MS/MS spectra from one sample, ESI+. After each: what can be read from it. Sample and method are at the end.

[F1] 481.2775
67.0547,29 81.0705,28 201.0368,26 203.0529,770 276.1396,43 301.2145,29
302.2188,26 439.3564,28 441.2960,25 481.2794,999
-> C24H42NaO8+; most likely C24H42O8 as [M+Na]+. No structure assigned. Estimated probability 0.93. Eluted at 20.1 min.
Fragment ions: 203.0529 C6H12NaO6+ | 481.2794 C24H42NaO8+ precursor

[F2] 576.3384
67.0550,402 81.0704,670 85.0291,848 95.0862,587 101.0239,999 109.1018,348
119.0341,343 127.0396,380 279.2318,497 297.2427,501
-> C28H50NO11+; most likely C28H46O11 as [M+NH4]+. No structure assigned. Estimated probability 0.96. Eluted at 20.2 min.
Fragment ions: 67.0550 C5H7+ | 81.0704 C6H9+ | 85.0291 C4H5O2+ | 95.0862 C7H11+ | 101.0239 C4H5O3+ | 109.1018 C8H13+ | 119.0341 C4H7O4+ | 127.0396 C6H7O3+

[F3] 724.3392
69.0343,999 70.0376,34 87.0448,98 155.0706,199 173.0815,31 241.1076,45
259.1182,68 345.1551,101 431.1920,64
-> C32H54NO17+; most likely C32H50O17 as [M+NH4]+. No structure assigned. Class: Carboxylic acids and derivatives. Estimated probability 0.93. Eluted at 20.9 min.
Fragment ions: 69.0343 C4H5O+ | 87.0448 C4H7O2+ | 155.0706 C8H11O3+ | 241.1076 C12H17O5+ | 259.1182 C12H19O6+ | 345.1551 C16H25O8+ | 431.1920 C20H31O10+
Possible structures for C32H50O17 [M+NH4]+ (probability): CC(O)CC(=O)OC(C)CC(=O)OC(C)CC(=O)OC(C)CC(=O)OC(C)CC(=O)OC(C)CC(=O)OC(C)CC(=O)OC(C)CC(=O)O (in silico): 23% | none of these: 77%

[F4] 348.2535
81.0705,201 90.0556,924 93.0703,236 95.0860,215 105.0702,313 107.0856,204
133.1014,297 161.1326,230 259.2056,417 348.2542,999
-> The ion is C21H34NO3+. Class: Carboxylic acids and derivatives. Estimated probability 1.00. Eluted at 20.0 min.
Fragment ions: 81.0705 C6H9+ | 90.0556 C3H8NO2+ | 93.0703 C7H9+ | 95.0860 C7H11+ | 105.0702 C8H9+ | 107.0856 C8H11+ | 133.1014 C10H13+ | 161.1326 C12H17+ | 348.2542 C21H34NO3+ precursor

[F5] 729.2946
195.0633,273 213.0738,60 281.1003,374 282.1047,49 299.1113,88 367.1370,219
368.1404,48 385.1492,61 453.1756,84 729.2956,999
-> C32H50NaO17+; most likely C32H50O17 as [M+Na]+. No structure assigned. Class: Carboxylic acids and derivatives. Estimated probability 1.00. Eluted at 20.9 min.
Fragment ions: 195.0633 C8H12NaO4+ | 213.0738 C8H14NaO5+ | 281.1003 C12H18NaO6+ | 299.1113 C12H20NaO7+ | 367.1370 C16H24NaO8+ | 385.1492 C16H26NaO9+ | 453.1756 C20H30NaO10+ | 729.2956 C32H50NaO17+ precursor
Possible structures for C32H50O17 [M+Na]+ (probability): CC(O)CC(=O)OC(C)CC(=O)OC(C)CC(=O)OC(C)CC(=O)OC(C)CC(=O)OC(C)CC(=O)OC(C)CC(=O)OC(C)CC(=O)O (in silico): 23% | none of these: 77%

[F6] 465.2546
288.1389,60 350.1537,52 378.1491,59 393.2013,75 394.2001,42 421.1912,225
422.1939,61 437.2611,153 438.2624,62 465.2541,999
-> Unknown. Eluted at 20.4 min.

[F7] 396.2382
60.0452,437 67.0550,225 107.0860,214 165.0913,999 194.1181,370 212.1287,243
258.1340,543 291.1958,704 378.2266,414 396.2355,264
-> C21H34NO6+; most likely C21H33NO6 as [M+H]+. No structure assigned. Estimated probability 0.97. Eluted at 20.7 min.
Fragment ions: 60.0452 C2H6NO+ | 67.0550 C5H7+ | 107.0860 C8H11+ | 165.0913 C10H13O2+ | 194.1181 C11H16NO2+ | 212.1287 C11H18NO3+ | 258.1340 C12H20NO5+ | 291.1958 C18H27O3+ | 396.2355 C21H34NO6+ precursor

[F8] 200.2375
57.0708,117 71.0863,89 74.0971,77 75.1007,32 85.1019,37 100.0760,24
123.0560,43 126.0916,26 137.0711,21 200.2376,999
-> The ion is C13H30N+. Estimated probability 1.00. Eluted at 20.3 min.
Fragment ions: 57.0708 C4H9+ | 71.0863 C5H11+ | 74.0971 C4H12N+ | 85.1019 C6H13+ | 200.2376 C13H30N+ precursor

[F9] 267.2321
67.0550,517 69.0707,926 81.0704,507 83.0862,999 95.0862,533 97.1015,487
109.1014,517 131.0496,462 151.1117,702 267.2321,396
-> C17H31O2+; most likely C17H30O2 as [M+H]+. No structure assigned. Estimated probability 0.94. Eluted at 20.7 min.
Fragment ions: 67.0550 C5H7+ | 69.0707 C5H9+ | 81.0704 C6H9+ | 83.0862 C6H11+ | 95.0862 C7H11+ | 97.1015 C7H13+ | 109.1014 C8H13+ | 151.1117 C10H15O+ | 267.2321 C17H31O2+ precursor

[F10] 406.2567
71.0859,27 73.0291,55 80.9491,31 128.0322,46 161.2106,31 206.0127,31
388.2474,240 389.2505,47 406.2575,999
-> C21H37NNaO5+; most likely C21H37NO5 as [M+Na]+. No structure assigned. Estimated probability 0.96. Eluted at 21.1 min.
Fragment ions: 71.0859 C5H11+ | 73.0291 C3H5O2+ | 128.0322 C3H7NNaO3+ | 388.2474 C21H35NNaO4+ | 406.2575 C21H37NNaO5+ precursor

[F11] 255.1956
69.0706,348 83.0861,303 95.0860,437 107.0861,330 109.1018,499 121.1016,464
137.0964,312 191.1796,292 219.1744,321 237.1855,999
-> Formula only (level 4): ion C15H27O3+; adduct uncertain. Eluted at 20.2 min.
Fragment ions: 69.0706 C5H9+ | 83.0861 C6H11+ | 95.0860 C7H11+ | 107.0861 C8H11+ | 109.1018 C8H13+ | 121.1016 C9H13+ | 137.0964 C9H13O+ | 191.1796 C14H23+ | 219.1744 C15H23O+ | 237.1855 C15H25O2+

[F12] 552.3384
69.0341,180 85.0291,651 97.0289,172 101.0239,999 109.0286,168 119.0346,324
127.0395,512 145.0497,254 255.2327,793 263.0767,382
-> C26H50NO11+; most likely C26H46O11 as [M+NH4]+. No structure assigned. Estimated probability 1.00. Eluted at 20.1 min.
Fragment ions: 69.0341 C4H5O+ | 85.0291 C4H5O2+ | 97.0289 C5H5O2+ | 101.0239 C4H5O3+ | 109.0286 C6H5O2+ | 119.0346 C4H7O4+ | 127.0395 C6H7O3+ | 145.0497 C6H9O4+ | 255.2327 C16H31O2+ | 263.0767 C10H15O8+

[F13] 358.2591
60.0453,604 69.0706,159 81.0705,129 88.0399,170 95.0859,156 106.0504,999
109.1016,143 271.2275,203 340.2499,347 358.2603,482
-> C19H36NO5+; most likely C19H35NO5 as [M+H]+. No structure assigned. Estimated probability 0.96. Eluted at 20.5 min.
Fragment ions: 60.0453 C2H6NO+ | 69.0706 C5H9+ | 81.0705 C6H9+ | 88.0399 C3H6NO2+ | 95.0859 C7H11+ | 106.0504 C3H8NO3+ | 109.1016 C8H13+ | 271.2275 C16H31O3+ | 340.2499 C19H34NO4+ | 358.2603 C19H36NO5+ precursor
Possible structures for C19H35NO5 [M+H]+ (probability): CCCCCCC(=O)CCCCCCCCC(=O)NC(CO)C(=O)O (in silico): 9% | CCCCCCCC(=O)CCCCCCCC(=O)NC(CO)C(=O)O (in silico): 3% | none of these: 88%

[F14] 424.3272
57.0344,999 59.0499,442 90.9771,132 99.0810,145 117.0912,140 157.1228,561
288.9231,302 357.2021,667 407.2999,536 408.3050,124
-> C21H46NO7+; most likely C21H42O7 as [M+NH4]+. No structure assigned. Class: Organooxygen compounds. Estimated probability 0.95. Eluted at 20.6 min.
Fragment ions: 57.0344 C3H5O+ | 59.0499 C3H7O+ | 99.0810 C6H11O+ | 117.0912 C6H13O2+ | 157.1228 C9H17O2+
Possible structures for C21H42O7 [M+NH4]+ (probability): C=CCOCC(C)OCC(C)OCC(C)OCC(C)OCC(C)OCC(C)O: 35% | 1,5,9,13,17,21,25-heptaoxacyclooctacosane, C1COCCCOCCCOCCCOCCCOCCCOCCCOC1: 4% | none of these: 61%

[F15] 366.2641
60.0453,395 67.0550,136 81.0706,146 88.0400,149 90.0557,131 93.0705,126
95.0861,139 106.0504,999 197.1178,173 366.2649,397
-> [M+H]+ of FA 18:3 amide of serine, C21H35NO4; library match, given at the level the spectrum supports. Double-bond position and branching are not determined. Compound class: N-acyl amide. Eluted at 20.8 min.
Fragment ions: 60.0453 C2H6NO+ | 67.0550 C5H7+ | 81.0706 C6H9+ | 88.0400 C3H6NO2+ | 93.0705 C7H9+ | 95.0861 C7H11+ | 106.0504 C3H8NO3+ | 366.2649 C21H36NO4+ precursor

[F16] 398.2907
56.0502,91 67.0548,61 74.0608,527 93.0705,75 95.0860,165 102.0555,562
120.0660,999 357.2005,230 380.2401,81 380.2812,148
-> C22H40NO5+; most likely C22H39NO5 as [M+H]+. No structure assigned. Class: Carboxylic acids and derivatives. Estimated probability 0.79. Eluted at 20.5 min.
Fragment ions: 56.0502 C3H6N+ | 67.0548 C5H7+ | 74.0608 C3H8NO+ | 93.0705 C7H9+ | 95.0860 C7H11+ | 102.0555 C4H8NO2+ | 120.0660 C4H10NO3+ | 380.2812 C22H38NO4+

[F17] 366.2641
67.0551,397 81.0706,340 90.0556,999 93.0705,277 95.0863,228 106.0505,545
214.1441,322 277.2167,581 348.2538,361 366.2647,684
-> The ion is C21H36NO4+. Estimated probability 1.00. Eluted at 20.0 min.
Fragment ions: 67.0551 C5H7+ | 81.0706 C6H9+ | 90.0556 C3H8NO2+ | 93.0705 C7H9+ | 95.0863 C7H11+ | 106.0505 C3H8NO3+ | 214.1441 C11H20NO3+ | 277.2167 C18H29O2+ | 348.2538 C21H34NO3+ | 366.2647 C21H36NO4+ precursor

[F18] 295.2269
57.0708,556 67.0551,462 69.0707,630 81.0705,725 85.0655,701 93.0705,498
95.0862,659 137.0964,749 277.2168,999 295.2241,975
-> [M+H]+ of C18H30O3. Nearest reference: FA 18:3;O; the fit is partial. Compound class: fatty acid. Eluted at 20.1 min.
Fragment ions: 57.0708 C4H9+ | 67.0551 C5H7+ | 69.0707 C5H9+ | 81.0705 C6H9+ | 93.0705 C7H9+ | 95.0862 C7H11+ | 137.0964 C9H13O+ | 277.2168 C18H29O2+

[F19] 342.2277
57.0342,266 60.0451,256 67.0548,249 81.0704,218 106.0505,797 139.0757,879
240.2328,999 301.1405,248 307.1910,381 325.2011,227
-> Tentative composition C18H32NO5+. Estimated probability 0.82. Eluted at 20.2 min.
Fragment ions: 57.0342 C3H5O+ | 67.0548 C5H7+ | 81.0704 C6H9+ | 139.0757 C8H11O2+ | 240.2328 C15H30NO+ | 307.1910 C18H27O4+

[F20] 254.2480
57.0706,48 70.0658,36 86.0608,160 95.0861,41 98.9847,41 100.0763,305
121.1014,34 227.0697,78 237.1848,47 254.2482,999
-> The ion is C16H32NO+. Estimated probability 0.94. Eluted at 20.1 min.
Fragment ions: 57.0706 C4H9+ | 70.0658 C4H8N+ | 86.0608 C4H8NO+ | 95.0861 C7H11+ | 100.0763 C5H10NO+ | 121.1014 C9H13+ | 254.2482 C16H32NO+ precursor

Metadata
Sample origin: Cyrtopodium glutiniferum
Acquired on: Q Exactive Plus
Preparation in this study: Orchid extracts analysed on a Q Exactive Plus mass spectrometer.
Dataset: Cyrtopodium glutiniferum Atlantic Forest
